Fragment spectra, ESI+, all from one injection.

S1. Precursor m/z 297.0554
109.0763	851 (C6H9N2+ (C8H6Cl2O lost))
158.9763	3964 (C7H5Cl2+ (C7H10N2O lost))
172.9920	761 (C8H7Cl2+ (C6H8N2O lost))
176.0387	1218 (C11H9Cl+•)
200.9868	2012 (C9H7Cl2O+ (C5H8N2 lost))
219.1378	633
247.1324	498
255.0084	1667 (C11H9Cl2N2O+ (C3H6 lost))
279.1601	448
297.0555	9999 (C14H15Cl2N2O+ (precursor))
What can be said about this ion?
imazalil, C=CCOC(Cn1ccnc1)c1ccc(Cl)cc1Cl or a close isomer (C14H14Cl2N2O, [M+H]+). Class: Benzene and substituted derivatives. Estimated probability 1.00. Observed at 7.6 min.
Structure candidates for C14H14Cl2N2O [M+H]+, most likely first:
- imazalil, C=CCOC(Cn1ccnc1)c1ccc(Cl)cc1Cl 0.25
- none of these 0.75

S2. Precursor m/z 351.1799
107.0859	4250 (C8H11+)
121.1013	4724
159.1169	4782
245.1539	5380 (C16H21O2+ (C3H6O4 lost))
273.1487	6386 (C17H21O3+ (C2H6O3 lost))
287.1643	5839 (C18H23O3+ (CH2O2 + H2O lost))
305.1745	4626 (C18H25O4+ (CH2O2 lost))
315.1589	4289 (C19H23O4+ (2 H2O lost))
333.1696	8544 (C19H25O5+ (H2O lost))
351.1791	9999 (C19H27O6+ (precursor))
Which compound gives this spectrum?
C19H27O6+; most likely C19H26O6 as [M+H]+. No structure assigned. Estimated probability 0.89. Observed at 7.7 min.

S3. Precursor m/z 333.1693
145.1014	2297
227.1430	2536 (C16H19O+ (C3H6O4 lost))
255.1386	3198 (C17H19O2+ (C2H6O3 lost))
269.1541	3391 (C18H21O2+ (CH2O2 + H2O lost))
273.1493	2785 (C17H21O3+ (C2H4O2 lost))
287.1646	4733 (C18H23O3+ (CH2O2 lost))
287.2008	2477
315.1591	5019 (C19H23O4+ (H2O lost))
315.1961	4167
333.1693	9999 (C19H25O5+ (precursor))
What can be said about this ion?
The ion is C19H25O5+. Estimated probability 1.00. Observed at 7.7 min.

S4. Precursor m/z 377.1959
119.0857	2732 (C9H11+)
133.1013	2624
257.1532	2793 (C17H21O2+ (C4H8O4 lost))
285.1485	2668 (C18H21O3+ (C3H8O3 lost))
299.1641	3491 (C19H23O3+ (C2H6O3 lost))
313.1799	4050 (C20H25O3+ (CH2O2 + H2O lost))
331.1896	2710 (C20H27O4+ (CH2O2 lost))
341.1747	3154 (C21H25O4+ (2 H2O lost))
359.1848	6083 (C21H27O5+ (H2O lost))
377.1949	9999 (C21H29O6+ (precursor))
Which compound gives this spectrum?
The ion is C21H29O6+. Class: Prenol lipids. Estimated probability 1.00. Observed at 7.7 min.

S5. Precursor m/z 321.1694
215.1427	2824 (C15H19O+ (C3H6O4 lost))
243.1378	3598 (C16H19O2+ (C2H6O3 lost))
257.1537	3545 (C17H21O2+ (CH2O2 + H2O lost))
261.1477	3210 (C16H21O3+ (C2H4O2 lost))
275.1647	3774 (C17H23O3+ (CH2O2 lost))
285.1488	2531 (C18H21O3+ (2 H2O lost))
289.1441	2522 (C17H21O4+ (CH4O lost))
303.1592	6547 (C18H23O4+ (H2O lost))
303.1953	2500
321.1691	9999 (C18H25O5+ (precursor))
Annotation?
The ion is C18H25O5+. Estimated probability 1.00. Observed at 7.7 min.

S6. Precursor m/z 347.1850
133.1012	2178
241.1215	2099 (C16H17O2+ (C4H10O3 lost))
255.1379	2240 (C17H19O2+ (C3H8O3 lost))
269.1540	2993 (C18H21O2+ (C2H6O3 lost))
283.1694	3879 (C19H23O2+ (CH2O2 + H2O lost))
287.1643	2685 (C18H23O3+ (C2H4O2 lost))
301.1802	4121 (C19H25O3+ (CH2O2 lost))
311.1643	2993 (C20H23O3+ (2 H2O lost))
329.1751	6093 (C20H25O4+ (H2O lost))
347.1852	9999 (C20H27O5+ (precursor))
Annotation?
The ion is C20H27O5+. Estimated probability 1.00. Observed at 7.7 min.

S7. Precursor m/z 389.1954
107.0859	1722 (C8H11+)
119.0857	1642 (C9H11+)
121.1010	1471
133.1012	1431
311.1642	1664 (C20H23O3+ (C2H6O3 lost))
325.1794	1741 (C21H25O3+ (CH2O2 + H2O lost))
343.1911	1865 (C21H27O4+ (CH2O2 lost))
353.1747	1398 (C22H25O4+ (2 H2O lost))
371.1849	3833 (C22H27O5+ (H2O lost))
389.1954	9999 (C22H29O6+ (precursor))
Identity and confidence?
The ion is C22H29O6+. Estimated probability 1.00. Observed at 7.7 min.

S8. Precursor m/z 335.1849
107.0859	2978 (C8H11+)
119.0858	2812 (C9H11+)
145.1011	2724
243.1374	2705 (C16H19O2+ (C3H8O3 lost))
257.1538	3383 (C17H21O2+ (C2H6O3 lost))
271.1695	3488 (C18H23O2+ (CH2O2 + H2O lost))
289.1798	4047 (C18H25O3+ (CH2O2 lost))
299.1646	3217 (C19H23O3+ (2 H2O lost))
317.1750	5952 (C19H25O4+ (H2O lost))
335.1849	9999 (C19H27O5+ (precursor))
Which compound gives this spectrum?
The ion is C19H27O5+. Estimated probability 1.00. Observed at 7.8 min.

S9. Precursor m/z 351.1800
107.0858	4336 (C8H11+)
121.1012	4665
227.1431	4367 (C16H19O+ (C3H8O5 lost))
245.1541	4931 (C16H21O2+ (C3H6O4 lost))
273.1482	6264 (C17H21O3+ (C2H6O3 lost))
287.1643	5449 (C18H23O3+ (CH2O2 + H2O lost))
305.1745	4853 (C18H25O4+ (CH2O2 lost))
333.1690	7089 (C19H25O5+ (H2O lost))
333.2060	4843
351.1788	9999 (C19H27O6+ (precursor))
What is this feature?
C19H27O6+; most likely C19H26O6 as [M+H]+. No structure assigned. Estimated probability 0.89. Observed at 7.8 min.

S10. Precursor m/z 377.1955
107.0859	2651 (C8H11+)
229.1222	2541 (C15H17O2+ (C6H12O4 lost))
299.1645	3203 (C19H23O3+ (C2H6O3 lost))
313.1801	3557 (C20H25O3+ (CH2O2 + H2O lost))
331.1904	3552 (C20H27O4+ (CH2O2 lost))
341.1750	2790 (C21H25O4+ (2 H2O lost))
345.1699	2474 (C20H25O5+ (CH4O lost))
359.1472	2583
359.1854	5317 (C21H27O5+ (H2O lost))
377.1953	9999 (C21H29O6+ (precursor))
What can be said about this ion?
The ion is C21H29O6+. Estimated probability 1.00. Observed at 7.8 min.

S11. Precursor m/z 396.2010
157.1012	8227 (C12H13+)
169.1010	9999 (C13H13+)
213.1273	3005 (C15H17O+ (C5H13NO6 lost))
231.1380	3210 (C15H19O2+ (C5H11NO5 lost))
301.1801	3676 (C19H25O3+ (CH5NO4 lost))
333.1695	4555 (C19H25O5+ (CH5NO2 lost))
343.1909	3213
361.1641	9315 (C20H25O6+ (H2O + NH3 lost))
361.2021	4194
379.1745	6181 (C20H27O7+ (NH3 lost))
Which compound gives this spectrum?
C20H30NO7+; most likely C20H26O7 as [M+NH4]+. No structure assigned. Estimated probability 1.00. Observed at 7.8 min.

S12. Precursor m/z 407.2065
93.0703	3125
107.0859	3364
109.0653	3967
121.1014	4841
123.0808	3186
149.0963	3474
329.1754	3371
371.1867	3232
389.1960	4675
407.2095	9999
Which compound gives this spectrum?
Unknown. Observed at 7.8 min.

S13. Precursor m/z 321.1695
173.0963	2876
201.1273	3357 (C14H17O+ (C4H8O4 lost))
215.1428	2986 (C15H19O+ (C3H6O4 lost))
243.1377	4294 (C16H19O2+ (C2H6O3 lost))
257.1536	3630 (C17H21O2+ (CH2O2 + H2O lost))
261.1488	4177 (C16H21O3+ (C2H4O2 lost))
275.1644	4253 (C17H23O3+ (CH2O2 lost))
303.1591	8505 (C18H23O4+ (H2O lost))
303.1953	3149
321.1691	9999 (C18H25O5+ (precursor))
What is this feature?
C18H25O5+; most likely C18H24O5 as [M+H]+. No structure assigned. Estimated probability 0.87. Observed at 7.8 min.

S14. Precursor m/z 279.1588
173.1324	1936
201.1273	2342 (C14H17O+ (C2H6O3 lost))
215.1429	1922 (C15H19O+ (CH2O2 + H2O lost))
219.1376	2573 (C14H19O2+ (C2H4O2 lost))
233.1535	9999 (C15H21O2+ (CH2O2 lost))
236.1308	2995
237.1381	2863
247.1330	1633
261.1483	9931 (C16H21O3+ (H2O lost))
279.1594	4528 (C16H23O4+ (precursor))
Annotation?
Level 3: related to the [M+H]+ ion of parthenolide, C=C1C(=O)OC2C1CCC(C)=CCCC1(C)OC21, with +CH2O (+30.0106 Da). 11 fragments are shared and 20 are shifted. So [M+H]+ of C16H22O4. The scaffold is a hypothesis. Observed at 7.8 min.

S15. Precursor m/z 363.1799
107.0860	2301 (C8H11+)
243.1378	2341 (C16H19O2+ (C4H8O4 lost))
257.1532	2434 (C17H21O2+ (C3H6O4 lost))
285.1488	2883 (C18H21O3+ (C2H6O3 lost))
299.1646	2893 (C19H23O3+ (CH2O2 + H2O lost))
303.1595	2517 (C18H23O4+ (C2H4O2 lost))
317.1750	3440 (C19H25O4+ (CH2O2 lost))
345.1695	4458 (C20H25O5+ (H2O lost))
345.2068	2392
363.1796	9999 (C20H27O6+ (precursor))
Which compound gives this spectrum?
The ion is C20H27O6+. Estimated probability 1.00. Observed at 7.8 min.

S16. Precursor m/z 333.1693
159.1170	2170
213.1273	2295 (C15H17O+ (C4H8O4 lost))
227.1430	2871 (C16H19O+ (C3H6O4 lost))
255.1376	2868 (C17H19O2+ (C2H6O3 lost))
269.1541	2727 (C18H21O2+ (CH2O2 + H2O lost))
273.1490	2871 (C17H21O3+ (C2H4O2 lost))
287.1648	3864 (C18H23O3+ (CH2O2 lost))
315.1593	5795 (C19H23O4+ (H2O lost))
315.1962	4199
333.1692	9999 (C19H25O5+ (precursor))
Which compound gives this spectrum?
The ion is C19H25O5+. Estimated probability 1.00. Observed at 7.8 min.

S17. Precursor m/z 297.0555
109.0764	861 (C6H9N2+ (C8H6Cl2O lost))
158.9763	3877 (C7H5Cl2+ (C7H10N2O lost))
172.9921	912 (C8H7Cl2+ (C6H8N2O lost))
176.0386	1351 (C11H9Cl+•)
200.9868	2027 (C9H7Cl2O+ (C5H8N2 lost))
219.1376	916
237.1279	3171
238.2163	687
255.0086	1600 (C11H9Cl2N2O+ (C3H6 lost))
297.0556	9999 (C14H15Cl2N2O+ (precursor))
Annotation?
imazalil, C=CCOC(Cn1ccnc1)c1ccc(Cl)cc1Cl or a close isomer (C14H14Cl2N2O, [M+H]+). Estimated probability 0.97. Observed at 7.8 min.
Structure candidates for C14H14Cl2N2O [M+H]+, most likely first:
- imazalil, C=CCOC(Cn1ccnc1)c1ccc(Cl)cc1Cl 0.24
- none of these 0.76

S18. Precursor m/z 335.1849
107.0858	2907 (C8H11+)
229.1582	3252 (C16H21O+ (C3H6O4 lost))
257.1534	4023 (C17H21O2+ (C2H6O3 lost))
271.1693	4250 (C18H23O2+ (CH2O2 + H2O lost))
275.1639	2905 (C17H23O3+ (C2H4O2 lost))
289.1796	7968 (C18H25O3+ (CH2O2 lost))
299.1638	3232 (C19H23O3+ (2 H2O lost))
317.1745	6674 (C19H25O4+ (H2O lost))
317.2112	3005
335.1847	9999 (C19H27O5+ (precursor))
Identity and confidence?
The ion is C19H27O5+. Estimated probability 1.00. Observed at 7.9 min.

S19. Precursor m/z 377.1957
95.0861	2536 (C7H11+)
107.0859	2561 (C8H11+)
285.1486	2514 (C18H21O3+ (C3H8O3 lost))
299.1639	3801 (C19H23O3+ (C2H6O3 lost))
313.1797	2822 (C20H25O3+ (CH2O2 + H2O lost))
317.1751	2507 (C19H25O4+ (C2H4O2 lost))
331.1903	2641 (C20H27O4+ (CH2O2 lost))
341.1748	2561 (C21H25O4+ (2 H2O lost))
359.1850	5566 (C21H27O5+ (H2O lost))
377.1949	9999 (C21H29O6+ (precursor))
Identity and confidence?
The ion is C21H29O6+. Class: Prenol lipids. Estimated probability 1.00. Observed at 7.9 min.

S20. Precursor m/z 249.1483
119.0857	2469 (C9H11+ (C6H10O3 lost))
161.0961	2170
161.1327	2134 (C12H17+ (C3H4O3 lost))
175.1117	2683 (C12H15O+ (C3H6O2 lost))
185.1326	2440 (C14H17+ (CH2O2 + H2O lost))
189.0910	2104 (C12H13O2+ (C3H8O lost))
189.1274	3838 (C13H17O+ (C2H4O2 lost))
203.1430	5795 (C14H19O+ (CH2O2 lost))
231.1379	8173 (C15H19O2+ (H2O lost))
249.1480	9999 (C15H21O3+ (precursor))
Which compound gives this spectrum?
C15H21O3+; most likely C15H20O3 as [M+H]+. No structure assigned. Class: Prenol lipids. Estimated probability 0.81. Observed at 7.9 min.

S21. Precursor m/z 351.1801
107.0859	5600 (C8H11+)
119.0857	5322 (C9H11+)
217.1223	5185 (C14H17O2+ (C5H10O4 lost))
245.1537	5248 (C16H21O2+ (C3H6O4 lost))
273.1485	7582 (C17H21O3+ (C2H6O3 lost))
287.1645	5473 (C18H23O3+ (CH2O2 + H2O lost))
315.1958	5253
333.1692	8944 (C19H25O5+ (H2O lost))
333.2065	5336
351.1791	9999 (C19H27O6+ (precursor))
Best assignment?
C19H27O6+; most likely C19H26O6 as [M+H]+. No structure assigned. Estimated probability 0.89. Observed at 7.9 min.

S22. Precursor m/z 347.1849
135.0806	2546
241.1584	2439 (C17H21O+ (C3H6O4 lost))
255.1744	2602 (C18H23O+ (C2H4O4 lost))
269.1539	3130 (C18H21O2+ (C2H6O3 lost))
283.1693	3684 (C19H23O2+ (CH2O2 + H2O lost))
287.1642	2964 (C18H23O3+ (C2H4O2 lost))
301.1800	5302 (C19H25O3+ (CH2O2 lost))
311.1640	2676 (C20H23O3+ (2 H2O lost))
329.1746	6557 (C20H25O4+ (H2O lost))
347.1848	9999 (C20H27O5+ (precursor))
Which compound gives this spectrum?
The ion is C20H27O5+. Estimated probability 1.00. Observed at 7.9 min.

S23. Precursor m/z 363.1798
243.1379	2409 (C16H19O2+ (C4H8O4 lost))
257.1543	2749 (C17H21O2+ (C3H6O4 lost))
285.1487	4094 (C18H21O3+ (C2H6O3 lost))
299.1645	3642 (C19H23O3+ (CH2O2 + H2O lost))
303.1594	3235 (C18H23O4+ (C2H4O2 lost))
317.1751	3452 (C19H25O4+ (CH2O2 lost))
327.1595	2455 (C20H23O4+ (2 H2O lost))
345.1698	6240 (C20H25O5+ (H2O lost))
345.2071	3291
363.1792	9999 (C20H27O6+ (precursor))
What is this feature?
The ion is C20H27O6+. Estimated probability 1.00. Observed at 7.9 min.

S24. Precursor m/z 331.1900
225.1277	2317 (C16H17O+ (C4H10O3 lost))
243.1375	2156 (C16H19O2+ (C4H8O2 lost))
271.1332	2729 (C17H19O3+ (C3H8O lost))
271.1694	2795 (C18H23O2+ (C2H4O2 lost))
285.1487	2849 (C18H21O3+ (C2H6O lost))
285.1848	4145 (C19H25O2+ (CH2O2 lost))
295.1693	2206 (C20H23O2+ (2 H2O lost))
313.1430	3750
313.1799	6244 (C20H25O3+ (H2O lost))
331.1904	9999 (C20H27O4+ (precursor))
Annotation?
The ion is C20H27O4+. Estimated probability 1.00. Observed at 7.9 min.

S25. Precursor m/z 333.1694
171.1169	2173 (C13H15+ (C6H10O5 lost))
213.1274	2441 (C15H17O+ (C4H8O4 lost))
227.1432	2412 (C16H19O+ (C3H6O4 lost))
255.1381	2529 (C17H19O2+ (C2H6O3 lost))
269.1541	2348 (C18H21O2+ (CH2O2 + H2O lost))
273.1493	2907 (C17H21O3+ (C2H4O2 lost))
287.1646	3525 (C18H23O3+ (CH2O2 lost))
315.1592	4611 (C19H23O4+ (H2O lost))
315.1961	4575
333.1692	9999 (C19H25O5+ (precursor))
What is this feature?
The ion is C19H25O5+. Estimated probability 1.00. Observed at 7.9 min.

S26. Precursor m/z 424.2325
329.1755	4074 (C20H25O4+ (C2H9NO3 lost))
343.1912	4008 (C21H27O4+ (CH7NO3 lost))
357.1701	3466 (C21H25O5+ (CH9NO2 lost))
361.2024	5195
371.1849	4465 (C22H27O5+ (2 H2O + NH3 lost))
375.1835	4492
389.1568	3957
389.1965	9999 (C22H29O6+ (H2O + NH3 lost))
407.1684	3960
407.2137	5424
Best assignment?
C22H34NO7+; most likely C22H30O7 as [M+NH4]+. No structure assigned. Estimated probability 0.97. Observed at 7.9 min.

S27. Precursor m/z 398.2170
285.1487	3369 (C18H21O3+ (C2H11NO4 lost))
303.1590	4904 (C18H23O4+ (C2H9NO3 lost))
317.1745	5610 (C19H25O4+ (CH7NO3 lost))
321.1698	3696 (C18H25O5+ (C2H7NO2 lost))
331.1537	4089 (C19H23O5+ (CH9NO2 lost))
335.1853	7216 (C19H27O5+ (CH5NO2 lost))
345.1695	4089 (C20H25O5+ (2 H2O + NH3 lost))
349.1644	6908 (C19H25O6+ (CH7NO lost))
363.1801	9999 (C20H27O6+ (H2O + NH3 lost))
381.1913	6205 (C20H29O7+ (NH3 lost))
Which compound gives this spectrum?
C20H32NO7+; most likely C20H28O7 as [M+NH4]+. No structure assigned. Estimated probability 0.96. Observed at 8.0 min.

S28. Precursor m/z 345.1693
135.0804	2500
225.1277	1841 (C16H17O+ (C4H8O4 lost))
239.1430	1622 (C17H19O+ (C3H6O4 lost))
267.1384	2074 (C18H19O2+ (C2H6O3 lost))
281.1541	1897 (C19H21O2+ (CH2O2 + H2O lost))
285.1491	2280 (C18H21O3+ (C2H4O2 lost))
299.1645	3066 (C19H23O3+ (CH2O2 lost))
327.1592	4174 (C20H23O4+ (H2O lost))
327.1962	1971
345.1689	9999 (C20H25O5+ (precursor))
What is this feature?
The ion is C20H25O5+. Estimated probability 1.00. Observed at 8.0 min.

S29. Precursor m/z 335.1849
107.0858	3610 (C8H11+)
233.1534	3254 (C15H21O2+ (C4H6O3 lost))
257.1535	4138 (C17H21O2+ (C2H6O3 lost))
271.1696	4753 (C18H23O2+ (CH2O2 + H2O lost))
275.1646	3388 (C17H23O3+ (C2H4O2 lost))
289.1801	4953 (C18H25O3+ (CH2O2 lost))
299.1644	3552 (C19H23O3+ (2 H2O lost))
303.1594	3835 (C18H23O4+ (CH4O lost))
317.1751	6508 (C19H25O4+ (H2O lost))
335.1851	9999 (C19H27O5+ (precursor))
What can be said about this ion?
The ion is C19H27O5+. Estimated probability 1.00. Observed at 8.0 min.

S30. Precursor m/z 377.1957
95.0860	3161 (C7H11+)
107.0860	3222 (C8H11+)
119.0858	2954 (C9H11+)
135.0803	2878
299.1643	4328 (C19H23O3+ (C2H6O3 lost))
313.1795	3349 (C20H25O3+ (CH2O2 + H2O lost))
331.1902	3015 (C20H27O4+ (CH2O2 lost))
345.1700	3464 (C20H25O5+ (CH4O lost))
359.1851	5566 (C21H27O5+ (H2O lost))
377.1949	9999 (C21H29O6+ (precursor))
What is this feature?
The ion is C21H29O6+. Class: Prenol lipids. Estimated probability 1.00. Observed at 8.0 min.

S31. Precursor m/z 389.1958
107.0859	1523 (C8H11+)
119.0858	1538 (C9H11+)
133.1013	1578
145.1014	1476
311.1646	1686 (C20H23O3+ (C2H6O3 lost))
325.1802	1476 (C21H25O3+ (CH2O2 + H2O lost))
329.1751	1568 (C20H25O4+ (C2H4O2 lost))
343.1906	1997 (C21H27O4+ (CH2O2 lost))
371.1849	2695 (C22H27O5+ (H2O lost))
389.1945	9999 (C22H29O6+ (precursor))
Best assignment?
The ion is C22H29O6+. Estimated probability 1.00. Observed at 8.0 min.

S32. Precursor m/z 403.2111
107.0859	2810 (C8H11+)
119.0857	2335 (C9H11+)
123.0805	2196
133.1013	2318
145.1014	2201
149.0959	2336
173.0961	2258
339.1954	2712 (C22H27O3+ (CH2O2 + H2O lost))
385.2003	5006 (C23H29O5+ (H2O lost))
403.2116	9999 (C23H31O6+ (precursor))
Identity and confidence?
The ion is C23H31O6+. Estimated probability 1.00. Observed at 8.0 min.

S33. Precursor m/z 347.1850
107.0859	2080 (C8H11+)
133.1013	2108
241.1585	2342 (C17H21O+ (C3H6O4 lost))
269.1536	2790 (C18H21O2+ (C2H6O3 lost))
283.1693	3857 (C19H23O2+ (CH2O2 + H2O lost))
287.1646	2436 (C18H23O3+ (C2H4O2 lost))
301.1800	4096 (C19H25O3+ (CH2O2 lost))
311.1641	2759 (C20H23O3+ (2 H2O lost))
329.1745	8212 (C20H25O4+ (H2O lost))
347.1850	9999 (C20H27O5+ (precursor))
What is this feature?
The ion is C20H27O5+. Estimated probability 1.00. Observed at 8.0 min.

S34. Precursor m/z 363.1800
107.0857	2442 (C8H11+)
133.1013	2590
271.1694	2384 (C18H23O2+ (C2H4O4 lost))
285.1489	3401 (C18H21O3+ (C2H6O3 lost))
299.1648	3669 (C19H23O3+ (CH2O2 + H2O lost))
303.1595	2988 (C18H23O4+ (C2H4O2 lost))
317.1750	4318 (C19H25O4+ (CH2O2 lost))
345.1697	5224 (C20H25O5+ (H2O lost))
345.2067	3379
363.1794	9999 (C20H27O6+ (precursor))
Identity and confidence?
C20H27O6+; most likely C20H26O6 as [M+H]+. No structure assigned. Estimated probability 0.91. Observed at 8.0 min.

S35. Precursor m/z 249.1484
119.0857	2375 (C9H11+ (C6H10O3 lost))
133.1012	2264
161.0960	2413
175.1118	2800 (C12H15O+ (C3H6O2 lost))
185.1327	2434 (C14H17+ (CH2O2 + H2O lost))
189.0911	2495 (C12H13O2+ (C3H8O lost))
189.1274	3842 (C13H17O+ (C2H4O2 lost))
203.1431	5761 (C14H19O+ (CH2O2 lost))
231.1378	7280 (C15H19O2+ (H2O lost))
249.1480	9999 (C15H21O3+ (precursor))
What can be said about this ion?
C15H21O3+; most likely C15H20O3 as [M+H]+. No structure assigned. Class: Prenol lipids. Estimated probability 0.81. Observed at 8.0 min.

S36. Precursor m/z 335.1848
119.0858	3379 (C9H11+)
257.1540	4545 (C17H21O2+ (C2H6O3 lost))
271.1695	5014 (C18H23O2+ (CH2O2 + H2O lost))
275.1647	4055 (C17H23O3+ (C2H4O2 lost))
289.1800	5141 (C18H25O3+ (CH2O2 lost))
299.1649	3347 (C19H23O3+ (2 H2O lost))
303.1594	3801 (C18H23O4+ (CH4O lost))
317.1748	7875 (C19H25O4+ (H2O lost))
317.2113	3689
335.1848	9999 (C19H27O5+ (precursor))
Annotation?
The ion is C19H27O5+. Estimated probability 1.00. Observed at 8.1 min.

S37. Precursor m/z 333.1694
227.1431	2398 (C16H19O+ (C3H6O4 lost))
255.1379	2854 (C17H19O2+ (C2H6O3 lost))
269.1904	2262
273.1487	2749 (C17H21O3+ (C2H4O2 lost))
287.1644	3361 (C18H23O3+ (CH2O2 lost))
287.2001	2258
297.1854	2276
315.1592	4585 (C19H23O4+ (H2O lost))
315.1959	4577
333.1691	9999 (C19H25O5+ (precursor))
Which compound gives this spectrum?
The ion is C19H25O5+. Estimated probability 1.00. Observed at 8.1 min.

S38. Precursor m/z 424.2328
109.0651	3298 (C7H9O+)
329.1748	3662 (C20H25O4+ (C2H9NO3 lost))
343.1906	3947 (C21H27O4+ (CH7NO3 lost))
357.1693	3567 (C21H25O5+ (CH9NO2 lost))
361.2013	5336 (C21H29O5+ (CH5NO2 lost))
371.1848	3955 (C22H27O5+ (2 H2O + NH3 lost))
375.1833	4177
389.1961	9999 (C22H29O6+ (H2O + NH3 lost))
407.1679	3798
407.2139	5322
Which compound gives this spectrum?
C22H34NO7+; most likely C22H30O7 as [M+NH4]+. No structure assigned. Estimated probability 0.97. Observed at 8.1 min.

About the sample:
Source given for the study: environmental samples
Instrument: Q Exactive
Study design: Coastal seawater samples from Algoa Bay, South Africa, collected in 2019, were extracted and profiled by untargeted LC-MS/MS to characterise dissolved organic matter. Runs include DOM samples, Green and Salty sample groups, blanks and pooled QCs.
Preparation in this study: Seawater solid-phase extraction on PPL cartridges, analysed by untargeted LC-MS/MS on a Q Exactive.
Extract: PPL solid-phase extraction
Material: coastal sea water DOM
Data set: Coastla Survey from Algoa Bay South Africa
